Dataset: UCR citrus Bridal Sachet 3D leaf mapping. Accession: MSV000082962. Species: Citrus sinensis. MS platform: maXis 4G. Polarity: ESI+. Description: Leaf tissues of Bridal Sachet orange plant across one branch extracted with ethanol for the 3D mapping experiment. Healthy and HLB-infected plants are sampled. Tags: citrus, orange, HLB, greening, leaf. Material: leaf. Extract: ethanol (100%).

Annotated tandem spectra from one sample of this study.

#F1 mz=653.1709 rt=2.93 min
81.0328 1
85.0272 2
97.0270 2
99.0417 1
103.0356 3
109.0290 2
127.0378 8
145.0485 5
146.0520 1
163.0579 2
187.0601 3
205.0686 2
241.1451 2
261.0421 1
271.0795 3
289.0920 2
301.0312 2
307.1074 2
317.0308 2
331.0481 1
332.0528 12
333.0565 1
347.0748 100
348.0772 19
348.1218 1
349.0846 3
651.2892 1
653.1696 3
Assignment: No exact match. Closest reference: Spinacetin 3-gentiobioside, COc1cc(-c2oc3cc(O)c(OC)c(O)c3c(=O)c2OC2OC(COC3OC(CO)C(O)C(O)C3O)C(O)C(O)C2O)ccc1O ([M+H]+ 671.1818), shifted by -18.0106 (-H2O). That gives C29H33O17+. Reads as water lost: an anhydro form, or an in-source dehydration ion of the same compound. Treat the relationship as a lead only.
Peaks:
- 81.0328 = C5H5O+
- 85.0272 = C4H5O2+
- 97.0270 = C5H5O2+
- 109.0290 = C6H5O2+
- 127.0378 = C6H7O3+
- 145.0485 = C6H9O4+
- 261.0421 = C6H13O11+
- 331.0481 = C9H15O13+
- 347.0748 = C17H15O8+
- 653.1696 = C29H33O17+ precursor

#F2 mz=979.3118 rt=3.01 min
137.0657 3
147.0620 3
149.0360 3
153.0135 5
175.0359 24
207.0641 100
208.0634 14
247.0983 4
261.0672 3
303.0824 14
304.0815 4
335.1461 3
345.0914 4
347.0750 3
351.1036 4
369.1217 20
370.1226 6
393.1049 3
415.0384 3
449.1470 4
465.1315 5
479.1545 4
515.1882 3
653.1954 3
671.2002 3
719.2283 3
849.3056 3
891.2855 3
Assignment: C45H55O24+; most likely C45H54O24 as [M+H]+. No structure assigned.
Peaks:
- 207.0641 = C11H11O4+
- 345.0914 = C25H13O2+
- 351.1036 = C17H19O8+
- 449.1470 = C15H29O15+
- 465.1315 = C29H21O6+

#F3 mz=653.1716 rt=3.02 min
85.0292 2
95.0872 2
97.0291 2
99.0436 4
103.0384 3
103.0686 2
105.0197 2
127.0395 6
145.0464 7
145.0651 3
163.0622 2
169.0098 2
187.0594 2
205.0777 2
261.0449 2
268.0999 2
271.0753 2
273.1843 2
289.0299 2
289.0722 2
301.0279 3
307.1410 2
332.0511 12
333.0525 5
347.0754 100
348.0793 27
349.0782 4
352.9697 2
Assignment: Ion formula C29H33O17+; adduct and structure open.
Peaks:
- 99.0436 = C5H7O2+
- 127.0395 = C6H7O3+
- 347.0754 = C17H15O8+

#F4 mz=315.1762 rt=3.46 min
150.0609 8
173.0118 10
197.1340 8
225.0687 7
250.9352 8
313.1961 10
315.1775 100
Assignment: No confident match or formula.

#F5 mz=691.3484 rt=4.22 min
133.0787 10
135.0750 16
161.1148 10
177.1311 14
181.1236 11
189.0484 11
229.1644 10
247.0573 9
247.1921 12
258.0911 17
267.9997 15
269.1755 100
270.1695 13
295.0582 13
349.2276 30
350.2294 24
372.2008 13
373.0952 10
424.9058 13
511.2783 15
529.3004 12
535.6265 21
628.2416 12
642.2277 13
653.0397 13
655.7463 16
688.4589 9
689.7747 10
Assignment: Unknown.

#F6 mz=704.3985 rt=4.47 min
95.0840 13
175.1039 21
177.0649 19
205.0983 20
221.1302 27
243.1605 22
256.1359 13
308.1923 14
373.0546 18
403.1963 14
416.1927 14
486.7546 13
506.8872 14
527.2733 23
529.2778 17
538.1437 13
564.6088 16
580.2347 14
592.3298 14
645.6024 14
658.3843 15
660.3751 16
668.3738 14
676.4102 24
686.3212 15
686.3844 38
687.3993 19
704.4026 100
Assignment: Ion C45H52F2N3O2+; neutral C45H51F2N3O2, RDBE 21; structure open.
Peaks:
- 95.0840 = C7H11+
- 175.1039 = C8H13F2N2+
- 177.0649 = C9H9N2O2+
- 221.1302 = C17H17+
- 308.1923 = C17H24F2N3+
- 403.1963 = C26H25F2N2+
- 416.1927 = C26H24F2N3+
- 592.3298 = C38H43FN3O2+
- 660.3751 = C43H48F2N3O+
- 676.4102 = C44H52F2N3O+
- 686.3844 = C45H50F2N3O+
- 704.4026 = C45H52F2N3O2+ precursor

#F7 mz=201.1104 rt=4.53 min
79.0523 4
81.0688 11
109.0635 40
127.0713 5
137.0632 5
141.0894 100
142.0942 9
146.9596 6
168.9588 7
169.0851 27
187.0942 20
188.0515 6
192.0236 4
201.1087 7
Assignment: C10H17O4+; most likely C10H16O4 as [M+H]+. No structure assigned.
Peaks:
- 81.0688 = C6H9+
- 109.0635 = C7H9O+
- 141.0894 = C8H13O2+
- 169.0851 = C9H13O3+
Structure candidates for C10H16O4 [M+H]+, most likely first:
- dimethyl cyclohexanedicarboxylate, COC(=O)C1CCC(C(=O)OC)CC1 0.21
- dimethyl cyclohexane-1,1-dicarboxylate, COC(=O)C1(C(=O)OC)CCCCC1 0.08
- dimethyl (1R,2R)-cyclohexane-1,2-dicarboxylate, COC(=O)C1CCCCC1C(=O)OC 0.04
- dimethyl 3-methylcyclopentane-1,1-dicarboxylate, COC(=O)C1(C(=O)OC)CCC(C)C1 0.04
- something else 0.63

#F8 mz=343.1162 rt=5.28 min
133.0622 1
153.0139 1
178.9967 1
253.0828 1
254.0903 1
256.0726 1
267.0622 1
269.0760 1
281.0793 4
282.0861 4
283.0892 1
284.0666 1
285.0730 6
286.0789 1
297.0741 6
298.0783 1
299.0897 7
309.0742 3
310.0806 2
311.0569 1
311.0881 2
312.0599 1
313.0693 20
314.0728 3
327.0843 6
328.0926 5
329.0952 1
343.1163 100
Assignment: [M+H]+, C19H18O6, COc1ccc(-c2cc(=O)c3c(OC)c(OC)c(OC)cc3o2)cc1, Scutellarein tetramethyl ether [level 2].
Peaks:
- 267.0622 = C16H11O4+
- 281.0793 = C17H13O4+
- 285.0730 = C16H13O5+
- 297.0741 = C17H13O5+
- 299.0897 = C17H15O5+
- 309.0742 = C18H13O5+
- 311.0881 = C18H15O5+
- 313.0693 = C17H13O6+
- 327.0843 = C18H15O6+
- 343.1163 = C19H19O6+ precursor

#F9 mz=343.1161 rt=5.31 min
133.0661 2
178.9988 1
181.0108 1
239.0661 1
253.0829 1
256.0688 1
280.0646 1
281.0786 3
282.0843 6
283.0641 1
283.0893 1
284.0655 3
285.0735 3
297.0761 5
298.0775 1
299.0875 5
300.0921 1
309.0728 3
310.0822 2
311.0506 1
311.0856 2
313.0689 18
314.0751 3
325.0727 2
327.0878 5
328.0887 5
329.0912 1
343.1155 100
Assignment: [M+H]+ of Scutellarein tetramethyl ether (C19H18O6); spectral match. COc1ccc(-c2cc(=O)c3c(OC)c(OC)c(OC)cc3o2)cc1.
Peaks:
- 253.0829 = C16H13O3+
- 281.0786 = C17H13O4+
- 285.0735 = C16H13O5+
- 297.0761 = C17H13O5+
- 309.0728 = C18H13O5+
- 313.0689 = C17H13O6+
- 327.0878 = C18H15O6+
- 343.1155 = C19H19O6+ precursor

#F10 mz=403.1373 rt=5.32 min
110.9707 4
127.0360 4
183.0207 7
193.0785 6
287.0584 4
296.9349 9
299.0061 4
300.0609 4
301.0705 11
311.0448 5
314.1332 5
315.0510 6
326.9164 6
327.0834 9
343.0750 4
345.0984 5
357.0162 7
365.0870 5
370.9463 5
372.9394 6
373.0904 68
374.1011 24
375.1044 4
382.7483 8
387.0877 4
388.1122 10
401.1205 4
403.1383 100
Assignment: C21H23O8+; most likely C21H22O8 as [M+H]+. No structure assigned.
Peaks:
- 301.0705 = C16H13O6+
- 315.0510 = C16H11O7+
- 327.0834 = C18H15O6+
- 373.0904 = C19H17O8+
- 403.1383 = C21H23O8+ precursor

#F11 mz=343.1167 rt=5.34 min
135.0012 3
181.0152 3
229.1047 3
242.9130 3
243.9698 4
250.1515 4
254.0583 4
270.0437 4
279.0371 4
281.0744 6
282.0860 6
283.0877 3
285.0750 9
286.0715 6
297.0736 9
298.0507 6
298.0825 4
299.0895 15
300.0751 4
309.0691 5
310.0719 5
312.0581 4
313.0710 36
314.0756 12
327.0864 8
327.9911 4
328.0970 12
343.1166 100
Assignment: Scutellarein tetramethyl ether, COc1ccc(-c2cc(=O)c3c(OC)c(OC)c(OC)cc3o2)cc1 or a close isomer (C19H18O6, [M+H]+). Class: Flavonoids.
Peaks:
- 285.0750 = C16H13O5+
- 297.0736 = C17H13O5+
- 299.0895 = C17H15O5+
- 313.0710 = C17H13O6+
- 327.0864 = C18H15O6+
- 343.1166 = C19H19O6+ precursor
Structure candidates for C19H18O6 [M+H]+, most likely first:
- Scutellarein tetramethyl ether, COc1ccc(-c2cc(=O)c3c(OC)c(OC)c(OC)cc3o2)cc1 0.47
- something else 0.53

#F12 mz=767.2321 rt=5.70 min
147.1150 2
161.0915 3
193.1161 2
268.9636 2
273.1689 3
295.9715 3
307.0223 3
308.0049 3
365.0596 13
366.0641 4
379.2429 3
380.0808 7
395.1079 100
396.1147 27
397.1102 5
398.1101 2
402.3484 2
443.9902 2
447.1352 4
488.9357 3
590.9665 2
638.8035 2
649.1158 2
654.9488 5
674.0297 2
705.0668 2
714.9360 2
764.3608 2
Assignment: Ion formula C40H40NaO14+; adduct and structure open. Class: Flavonoids.

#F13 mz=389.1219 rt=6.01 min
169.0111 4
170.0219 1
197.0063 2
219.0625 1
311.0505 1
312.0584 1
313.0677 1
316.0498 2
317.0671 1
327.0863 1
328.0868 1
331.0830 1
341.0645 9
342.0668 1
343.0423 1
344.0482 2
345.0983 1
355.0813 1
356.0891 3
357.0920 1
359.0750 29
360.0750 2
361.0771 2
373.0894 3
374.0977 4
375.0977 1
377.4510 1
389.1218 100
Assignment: Level 3: C20H20O8 | [M+H]+ | 5-Demethylnobiletin or isomer | COc1ccc(-c2cc(=O)c3c(O)c(OC)c(OC)c(OC)c3o2)cc1OC. Compound class: Flavonoids.
Peaks:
- 197.0063 = C8H5O6+
- 313.0677 = C17H13O6+
- 327.0863 = C18H15O6+
- 341.0645 = C18H13O7+
- 345.0983 = C18H17O7+
- 355.0813 = C19H15O7+
- 359.0750 = C18H15O8+
- 373.0894 = C19H17O8+
- 389.1218 = C20H21O8+ precursor

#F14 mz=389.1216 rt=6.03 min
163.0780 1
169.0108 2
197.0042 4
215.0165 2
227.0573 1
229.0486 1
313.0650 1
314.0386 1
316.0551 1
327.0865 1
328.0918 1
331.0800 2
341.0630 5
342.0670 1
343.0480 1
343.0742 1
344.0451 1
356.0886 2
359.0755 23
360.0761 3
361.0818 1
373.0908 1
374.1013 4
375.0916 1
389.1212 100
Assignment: [M+H]+, C20H20O8, c1(-c2ccc(OC)c(OC)c2)cc(=O)c2c(O)c(OC)c(OC)c(OC)c2o1, 5-Demethylnobiletin [level 2].
Peaks:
- 215.0165 = C8H7O7+
- 327.0865 = C18H15O6+
- 331.0800 = C17H15O7+
- 341.0630 = C18H13O7+
- 359.0755 = C18H15O8+
- 373.0908 = C19H17O8+
- 389.1212 = C20H21O8+ precursor

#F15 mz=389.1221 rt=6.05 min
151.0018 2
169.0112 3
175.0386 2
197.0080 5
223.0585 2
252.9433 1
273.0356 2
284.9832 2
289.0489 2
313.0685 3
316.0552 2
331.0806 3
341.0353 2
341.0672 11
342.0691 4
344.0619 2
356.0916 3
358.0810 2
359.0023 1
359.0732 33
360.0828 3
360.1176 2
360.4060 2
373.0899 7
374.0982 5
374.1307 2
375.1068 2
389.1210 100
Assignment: 5-Demethylnobiletin, COc1ccc(-c2cc(=O)c3c(O)c(OC)c(OC)c(OC)c3o2)cc1OC or a close isomer (C20H20O8, [M+H]+).
Peaks:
- 169.0112 = C7H5O5+
- 175.0386 = C10H7O3+
- 197.0080 = C8H5O6+
- 223.0585 = C11H11O5+
- 313.0685 = C17H13O6+
- 331.0806 = C17H15O7+
- 359.0732 = C18H15O8+
- 373.0899 = C19H17O8+
- 375.1068 = C19H19O8+
- 389.1210 = C20H21O8+ precursor
Structure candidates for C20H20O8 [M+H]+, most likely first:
- 5-Demethylnobiletin, COc1ccc(-c2cc(=O)c3c(O)c(OC)c(OC)c(OC)c3o2)cc1OC 0.41
- UNII-8YB4C23QVN, COc1ccc(-c2cc(=O)c3c(OC)c(OC)c(O)c(OC)c3o2)cc1OC 0.07
- something else 0.52

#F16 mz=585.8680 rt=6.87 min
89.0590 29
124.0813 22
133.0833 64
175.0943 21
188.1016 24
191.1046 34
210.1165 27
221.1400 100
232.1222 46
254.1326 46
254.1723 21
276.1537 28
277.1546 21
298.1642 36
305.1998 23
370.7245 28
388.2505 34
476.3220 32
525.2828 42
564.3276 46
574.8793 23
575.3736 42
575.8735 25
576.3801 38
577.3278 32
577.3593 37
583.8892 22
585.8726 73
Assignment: Unknown.

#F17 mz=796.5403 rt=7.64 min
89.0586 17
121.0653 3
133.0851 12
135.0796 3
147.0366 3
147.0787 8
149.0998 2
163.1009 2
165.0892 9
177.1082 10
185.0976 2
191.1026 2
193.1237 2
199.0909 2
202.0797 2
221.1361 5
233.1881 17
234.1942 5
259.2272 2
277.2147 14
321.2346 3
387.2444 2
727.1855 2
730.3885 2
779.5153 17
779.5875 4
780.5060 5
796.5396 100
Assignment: Ion formula C40H78NO14+; adduct and structure open.
Peaks:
- 89.0586 = C4H9O2+
- 121.0653 = C8H9O+
- 133.0851 = C6H13O3+
- 135.0796 = C9H11O+
- 147.0787 = C10H11O+
- 165.0892 = C10H13O2+
- 221.1361 = C10H21O5+
- 233.1881 = C16H25O+
- 259.2272 = C15H31O3+
- 277.2147 = C18H29O2+
- 779.5153 = C40H75O14+
- 780.5060 = C39H74NO14+
- 796.5396 = C40H78NO14+ precursor

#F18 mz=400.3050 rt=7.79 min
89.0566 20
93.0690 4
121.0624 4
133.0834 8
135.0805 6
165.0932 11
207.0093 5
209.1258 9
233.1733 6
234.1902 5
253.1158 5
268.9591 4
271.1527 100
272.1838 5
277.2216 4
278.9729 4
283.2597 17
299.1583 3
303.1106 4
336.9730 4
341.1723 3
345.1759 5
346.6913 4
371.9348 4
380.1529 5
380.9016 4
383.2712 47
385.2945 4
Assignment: Ion formula C22H42NO5+; adduct and structure open.
Peaks:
- 135.0805 = C9H11O+
- 233.1733 = C12H25O4+
- 271.1527 = C14H23O5+
- 272.1838 = C14H26NO4+

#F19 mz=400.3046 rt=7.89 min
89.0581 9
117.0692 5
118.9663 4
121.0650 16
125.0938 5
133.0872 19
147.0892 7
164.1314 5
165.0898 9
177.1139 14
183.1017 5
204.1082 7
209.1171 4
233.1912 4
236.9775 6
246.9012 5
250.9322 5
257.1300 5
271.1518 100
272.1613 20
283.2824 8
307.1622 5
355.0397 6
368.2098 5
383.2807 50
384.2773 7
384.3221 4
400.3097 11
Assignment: Ion formula C22H42NO5+; adduct and structure open.
Peaks:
- 117.0692 = C9H9+
- 121.0650 = C8H9O+
- 165.0898 = C10H13O2+
- 183.1017 = C10H15O3+
- 209.1171 = C12H17O3+
- 271.1518 = C14H23O5+
- 383.2807 = C22H39O5+

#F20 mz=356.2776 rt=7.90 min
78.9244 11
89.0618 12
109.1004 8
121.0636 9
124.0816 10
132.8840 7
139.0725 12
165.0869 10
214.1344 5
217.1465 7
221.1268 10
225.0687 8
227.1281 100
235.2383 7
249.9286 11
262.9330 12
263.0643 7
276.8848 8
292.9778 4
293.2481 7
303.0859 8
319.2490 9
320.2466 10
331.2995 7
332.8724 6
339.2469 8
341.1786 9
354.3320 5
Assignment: Ion formula C20H38NO4+; adduct and structure open.
Peaks:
- 109.1004 = C8H13+
- 121.0636 = C8H9O+
- 227.1281 = C12H19O4+
- 293.2481 = C19H33O2+

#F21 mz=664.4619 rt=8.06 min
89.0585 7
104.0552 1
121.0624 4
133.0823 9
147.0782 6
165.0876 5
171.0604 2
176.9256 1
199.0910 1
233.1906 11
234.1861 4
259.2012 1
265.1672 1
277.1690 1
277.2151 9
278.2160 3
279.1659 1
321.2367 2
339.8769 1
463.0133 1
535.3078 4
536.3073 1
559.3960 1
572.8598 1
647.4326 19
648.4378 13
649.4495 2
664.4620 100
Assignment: Ion formula C34H66NO11+; adduct and structure open. Class: Benzene and substituted derivatives.
Peaks:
- 89.0585 = C4H9O2+
- 233.1906 = C16H25O+
- 234.1861 = C15H24NO+
- 277.2151 = C18H29O2+
- 535.3078 = C26H47O11+
- 536.3073 = C25H46NO11+
- 647.4326 = C34H63O11+
- 664.4620 = C34H66NO11+ precursor

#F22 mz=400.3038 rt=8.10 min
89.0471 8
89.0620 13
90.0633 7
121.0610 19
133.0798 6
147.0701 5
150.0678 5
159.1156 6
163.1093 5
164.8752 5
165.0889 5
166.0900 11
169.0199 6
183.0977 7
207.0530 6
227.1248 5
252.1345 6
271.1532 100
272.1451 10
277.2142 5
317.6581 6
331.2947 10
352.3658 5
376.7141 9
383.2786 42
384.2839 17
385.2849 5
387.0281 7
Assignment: Ion formula C22H42NO5+; adduct and structure open.
Peaks:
- 159.1156 = C12H15+
- 271.1532 = C14H23O5+
- 383.2786 = C22H39O5+
